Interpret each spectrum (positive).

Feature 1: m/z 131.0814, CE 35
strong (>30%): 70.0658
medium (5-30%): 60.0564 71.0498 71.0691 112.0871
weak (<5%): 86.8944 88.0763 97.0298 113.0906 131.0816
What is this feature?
Composition C5H11N2O2+; not identified further. Confidence 0.94. Elutes at 16.6 min.
Fragment ions: 131.0816 = C5H11N2O2+ precursor; 71.0498 = C4H7O+ (CH4N2O lost); 70.0658 = C4H8N+ (CH3NO2 lost)

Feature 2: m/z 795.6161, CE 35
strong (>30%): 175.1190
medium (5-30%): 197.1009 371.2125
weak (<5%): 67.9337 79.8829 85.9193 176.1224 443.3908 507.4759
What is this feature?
Not annotated. Elutes at 16.6 min.

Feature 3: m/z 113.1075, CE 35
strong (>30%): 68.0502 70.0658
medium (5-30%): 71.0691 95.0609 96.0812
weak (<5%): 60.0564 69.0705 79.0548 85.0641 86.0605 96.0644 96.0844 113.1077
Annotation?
C6H13N2+; most likely C6H12N2 as [M+H]+. No structure assigned. Confidence 0.93. Elutes at 16.6 min.
Fragment ions: 113.1077 = C6H13N2+ precursor; 96.0812 = C6H10N+ (NH3 lost); 70.0658 = C4H8N+ (C2H5N lost); 68.0502 = C4H6N+ (C2H7N lost)

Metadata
Organism or sample type: Bacteroides fragilis
Acquired on: Thermo Q-Exactive HF
Treatment: 13C-labelled inulin tracer
Time: 24 h
Strain: ATCC 25285
Material: microbial cells
Method: HILIC-HRMS
Sample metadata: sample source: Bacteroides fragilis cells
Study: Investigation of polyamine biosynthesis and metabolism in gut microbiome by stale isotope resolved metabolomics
